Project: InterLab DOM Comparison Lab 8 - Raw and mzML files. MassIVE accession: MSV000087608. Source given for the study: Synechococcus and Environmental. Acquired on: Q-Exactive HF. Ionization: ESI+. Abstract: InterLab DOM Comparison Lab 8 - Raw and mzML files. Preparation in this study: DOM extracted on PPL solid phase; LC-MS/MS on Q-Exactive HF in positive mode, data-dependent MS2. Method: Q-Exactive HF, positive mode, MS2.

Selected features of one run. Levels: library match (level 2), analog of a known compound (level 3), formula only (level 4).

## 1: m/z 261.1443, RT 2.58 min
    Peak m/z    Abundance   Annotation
     84.0450           32    C4H6NO+
     86.0970          100    C5H12N+
    130.0500           18   C5H8NO3+
    132.1020           92  C6H14NO2+
    198.1125           21 C10H16NO3+
    244.1179           22 C11H18NO5+
    261.1444           40 C11H21N2O5+ (precursor)
Interpretation: gamma-Glutamylleucine, C11H20N2O5, [M+H]+, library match (level 2). SMILES CC(C)CC(NC(=O)CCC(N)C(=O)O)C(=O)O Stereochemistry is not determined. Belongs to Organic acids and derivatives / Carboxylic acids and derivatives.

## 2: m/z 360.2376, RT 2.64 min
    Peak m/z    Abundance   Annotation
     63.0030            3
     64.0007            2
     71.0498            3     C4H7O+
     86.0968            4    C5H12N+
     87.0443            3    C4H7O2+
     88.0762           59   C4H10NO+
    112.0756            3   C6H10NO+
    114.0915            6   C6H12NO+
    130.0863            5  C6H12NO2+
    156.1020           19  C8H14NO2+
    174.1125           22  C8H16NO3+
    226.1442            3 C12H20NO3+
    234.1483            5
    242.0704            3
    252.1588            8
    270.1695           14 C14H24NO4+
    288.1806           27 C14H26NO5+
    324.2164            6
    342.2269           10
    360.2377          100 C18H34NO6+ (precursor)
Interpretation: Likely formula C18H33NO6 ([M+H]+, ion C18H34NO6+).

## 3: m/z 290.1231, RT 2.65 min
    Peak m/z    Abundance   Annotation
     98.0605            7    C5H8NO+
    126.0551           20   C6H8NO2+
    138.0549          100   C7H8NO2+
    144.0655           23  C6H10NO3+
    168.0655           25  C8H10NO3+
    186.0760           20  C8H12NO4+
    290.1233            7 C12H20NO7+ (precursor)
Interpretation: The ion is C12H20NO7+. Likely class: Organooxygen compounds.

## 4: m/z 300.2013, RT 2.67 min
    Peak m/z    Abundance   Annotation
     89.0602          100    C4H9O2+
    133.0860           60   C6H13O3+
    177.1121           19
    195.1227            4   C8H19O5+
    217.0063           14
    239.1487            5  C10H23O6+
    283.1748           77  C12H27O7+
Interpretation: Hexaethylene glycol, OCCOCCOCCOCCOCCOCCO; C12H26O7, [M+NH4]+. No standard was run. Likely class: Organooxygen compounds.
Ranked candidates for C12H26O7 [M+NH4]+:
  0.94 Hexaethylene glycol, OCCOCCOCCOCCOCCOCCO
  0.06 other

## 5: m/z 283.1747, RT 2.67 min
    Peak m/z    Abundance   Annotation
     89.0602          100    C4H9O2+
    133.0860           47   C6H13O3+
    177.1121           12   C8H17O4+
    217.7457           11
    283.1761           18 C12H27O7+ (precursor)
Interpretation: Level 2: Hexaethylene glycol | C12H26O7 | [M+H]+ | OCCOCCOCCOCCOCCOCCO. Belongs to Organooxygen compounds. Co-elutes with 4, which gives this ion as a fragment: possibly formed in the source.

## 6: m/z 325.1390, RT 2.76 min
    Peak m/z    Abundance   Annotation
     84.0449           18    C4H6NO+
    119.0493            9     C8H7O+
    130.0498            9   C5H8NO3+
    136.0757           72   C8H10NO+
    137.0597           29    C8H9O2+
    147.0440           11    C9H7O2+
    179.0702           84  C10H11O3+
    196.0968          100 C10H14NO3+
    202.0861            8 C12H12NO2+
    217.1082           10  C10H17O5+
    262.1075            5 C14H16NO4+
    308.1126           11 C15H18NO6+
    325.1394           18 C15H21N2O6+ (precursor)
Interpretation: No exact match. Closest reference: Glutamyltyrosine, NC(CCC(=O)NC(Cc1ccc(O)cc1)C(=O)O)C(=O)O ([M+H]+ 311.1238), shifted by +14.0157 (+CH2). That gives C15H20N2O6 ([M+H]+). Suggests one more CH2 (methylated form or homolog).

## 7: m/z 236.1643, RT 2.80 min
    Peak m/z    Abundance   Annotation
    126.0550            3   C6H8NO2+
    134.0367            7   C8H6O2+•
    138.0550            7   C7H8NO2+
    150.1275           12   C10H16N+
    171.9808            3
    176.0469            3
    190.1226           19  C12H16NO+
    190.1591            4   C13H20N+
    194.9983            2
    195.0882            3
    195.0988            2
    204.0863            3
    204.1020            4
    218.1171            5
    218.1538            6  C14H20NO+
    236.1642          100 C14H22NO2+ (precursor)
Interpretation: The ion is C14H22NO2+.

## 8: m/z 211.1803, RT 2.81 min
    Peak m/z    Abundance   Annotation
    151.1229           12   C9H15N2+
    153.0910            3
    193.1226            3
    193.1699           62  C12H21N2+
    211.1804          100 C12H23N2O+ (precursor)
Interpretation: Likely formula C12H22N2O ([M+H]+, ion C12H23N2O+).

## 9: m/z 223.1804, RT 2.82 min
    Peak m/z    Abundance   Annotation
     70.0658           27     C4H8N+
     72.0814            7    C4H10N+
     85.0290            4
     93.0705            4      C7H9+
    107.0858            6     C8H11+
    119.0853            4     C9H11+
    123.0807            6    C8H11O+
    124.0761            4   C7H10NO+
    124.0928            3
    135.0800            5    C9H11O+
    145.0642            4
    145.1008            3    C11H13+
    147.0805            5
    149.0233           11
    149.0602            5
    149.0710            3
    154.1223            4   C9H16NO+
    158.9739           26
    163.0752            9
    163.1119            8   C11H15O+
    164.1069           11  C10H14NO+
    165.0910            4
    166.1228            8  C10H16NO+
    176.9838           10
    180.1384           12  C11H18NO+
    181.9896           26
    192.1382           20  C12H18NO+
    194.1540           41  C12H20NO+
    197.9472            3
    199.9980            8
    205.1225            9
    205.1417            5
    206.1542           34  C13H20NO+
    219.8465           11
    219.8598           20
    223.1802          100 C13H23N2O+ (precursor)
Interpretation: Likely formula C13H22N2O ([M+H]+, ion C13H23N2O+).

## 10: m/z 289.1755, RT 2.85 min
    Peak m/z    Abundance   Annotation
     69.0707            4      C5H9+
     84.0450           23    C4H6NO+
     86.0970          100    C5H12N+
    144.0655           16  C6H10NO3+
    146.1176           97  C7H16NO2+
    203.0495           14
    212.1281           11 C11H18NO3+
    218.0170           22
    218.0306           13
    243.0802            5
    261.0916           11
    271.1073            7
    272.1489           15 C13H22NO5+
    289.1764           35 C13H25N2O5+ (precursor)
Interpretation: Likely formula C13H24N2O5 ([M+H]+, ion C13H25N2O5+). Likely class: Carboxylic acids and derivatives.
Ranked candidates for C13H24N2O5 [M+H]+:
  0.13 COC(=O)C(N)CCC(=O)NC(CC(C)C)C(=O)OC (in silico)
  0.87 other

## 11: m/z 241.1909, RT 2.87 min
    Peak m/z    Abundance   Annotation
     95.0860            6     C7H11+
    101.1077          100   C5H13N2+
    123.0806           13    C8H11O+
    141.0909           14   C8H13O2+
    241.1909           70 C13H25N2O2+ (precursor)
Interpretation: The ion is C13H25N2O2+.

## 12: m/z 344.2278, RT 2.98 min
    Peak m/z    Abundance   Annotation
     53.0326            5
     75.9288            5
     89.0602          100    C4H9O2+
     92.9366            4
    132.1233            5
    133.0860           86   C6H13O3+
    140.1072            7
    158.1178            9  C8H16NO2+
    177.1118           25   C8H17O4+
    202.8503            5
    212.1643            6 C12H22NO2+
    217.1023           80
    224.1281            5
    268.3265            6
    301.6834            7
    301.7003           10
    326.2318            6
    327.2010           76  C14H31O8+
Interpretation: heptaethylene glycol, OCCOCCOCCOCCOCCOCCOCCO; C14H30O8, [M+NH4]+. No standard was run. Likely class: Organooxygen compounds.
Ranked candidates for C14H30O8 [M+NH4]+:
  0.90 heptaethylene glycol, OCCOCCOCCOCCOCCOCCOCCO
  0.10 other

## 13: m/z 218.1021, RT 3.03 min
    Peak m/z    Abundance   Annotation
     72.0815            4    C4H10N+
     84.0449           18    C4H6NO+
     98.0605           18    C5H8NO+
     99.0445            7    C5H7O2+
    116.0708           29  C5H10NO2+
    144.0655          100  C6H10NO3+
    158.0811           23  C7H12NO3+
    165.0910            6
    176.0917           12  C7H14NO4+
    183.1015           45
    186.0760           11  C8H12NO4+
Interpretation: Likely formula C9H15NO5 ([M+H]+, ion C9H16NO5+). Likely class: Carboxylic acids and derivatives.
Ranked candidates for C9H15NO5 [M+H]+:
  0.45 dimethyl (2S)-2-acetamidopentanedioate, COC(=O)CCC(NC(C)=O)C(=O)OC
  0.16 2-(butanoylamino)pentanedioic acid, CCCC(=O)NC(CCC(=O)O)C(=O)O
  0.39 other

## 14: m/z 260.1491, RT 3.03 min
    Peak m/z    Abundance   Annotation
     74.0243           39   C2H4NO2+
     93.0702            5      C7H9+
     97.1015            6     C7H13+
    123.1170           17     C9H15+
    125.0962           12    C8H13O+
    133.1012            8    C10H13+
    187.1329           53  C10H19O3+
    189.1116           13   C9H17O4+
    196.1332           83 C11H18NO2+
    214.1437          100 C11H20NO3+
    216.7906           46
    224.1278            5 C12H18NO3+
    225.1119            9  C12H17O4+
    242.1391           16 C12H20NO4+
    260.1498           73 C12H22NO5+ (precursor)
Interpretation: Likely formula C12H21NO5 ([M+H]+, ion C12H22NO5+).

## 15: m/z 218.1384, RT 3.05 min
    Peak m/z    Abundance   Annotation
     57.0706            4      C4H9+
     72.0815            4    C4H10N+
     84.0449           22    C4H6NO+
     98.0604           21    C5H8NO+
     99.0445           16    C5H7O2+
    116.0708           30  C5H10NO2+
    126.0549            6
    127.0752            6   C7H11O2+
    128.9507            6
    144.0655          100  C6H10NO3+
    146.9611            7
    153.9369            9
    155.1065           10   C9H15O2+
    158.0811           22  C7H12NO3+
    165.0908           19  C10H13O2+
    176.0913           12  C7H14NO4+
    183.1015          100  C10H15O3+
    186.0760           14
Interpretation: The ion is C10H20NO4+.

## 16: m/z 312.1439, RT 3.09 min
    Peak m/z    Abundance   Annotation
     74.0243           13   C2H4NO2+
     80.0501            6     C5H6N+
     88.0398            7   C3H6NO2+
     95.0860           10     C7H11+
    119.0857            3     C9H11+
    126.0551            7   C6H8NO2+
    133.1013            5    C10H13+
    152.0706            5  C8H10NO2+
    161.0961           15   C11H13O+
    175.1117            6   C12H15O+
    191.1066            5  C12H15O2+
    193.1223           13  C12H17O2+
    198.0761            4  C9H12NO4+
    202.1226            7  C13H16NO+
    203.1067            6  C13H15O2+
    220.1330           13 C13H18NO2+
    230.1175            4 C14H16NO2+
    248.1279           17 C14H18NO3+
    266.1385           65 C14H20NO4+
    294.1332            7 C15H20NO5+
    312.1438          100 C15H22NO6+ (precursor)
Interpretation: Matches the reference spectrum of 3-Pyrrolidineacetic acid, 2-carboxy-4-[(1Z,3E,5R)-5-carboxy-1-methyl-1,3-hexadien-1-yl]-, (2S,3S,4S)-. Formula C15H21NO6, ion [M+H]+, structure CC(=CC=CC(C)C(=O)O)C1CNC(C(=O)O)C1CC(=O)O. Class: Carboxylic acids and derivatives.

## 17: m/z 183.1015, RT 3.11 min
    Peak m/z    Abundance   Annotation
     71.0498           10     C4H7O+
     72.9378            4
     81.0705            8      C6H9+
     83.0497            3     C5H7O+
     93.0704           27      C7H9+
     95.0860           24     C7H11+
     97.0653           24     C6H9O+
     99.0445           74    C5H7O2+
    101.0601            6    C5H9O2+
    109.1015            8     C8H13+
    113.0600            3    C6H9O2+
    113.9640           33
    118.9676            5
    119.0858           13     C9H11+
    123.0806           48    C8H11O+
    125.0599           72    C7H9O2+
    127.0755           16   C7H11O2+
    131.9743           15
    137.0961           45    C9H13O+
    141.0910           12   C8H13O2+
    141.9587           11
    147.0804           18   C10H11O+
    155.1066           28   C9H15O2+
    159.9692           12
    165.0910           82  C10H13O2+
    183.1016          100 C10H15O3+ (precursor)
Interpretation: The ion is C10H15O3+. Possibly an in-source product of 15.

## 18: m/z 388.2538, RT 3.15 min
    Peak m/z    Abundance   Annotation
     87.0446            5    C4H7O2+
     89.0602          100    C4H9O2+
    133.0860           80   C6H13O3+
    177.1124           27   C8H17O4+
    221.1387            5
    265.7252            4
    301.6944            8
    371.2273           52  C16H35O9+
Interpretation: Octaethylene glycol, OCCOCCOCCOCCOCCOCCOCCOCCO; C16H34O9, [M+NH4]+. No standard was run. Likely class: Organooxygen compounds.
Ranked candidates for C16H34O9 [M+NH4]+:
  0.91 Octaethylene glycol, OCCOCCOCCOCCOCCOCCOCCOCCO
  0.09 other
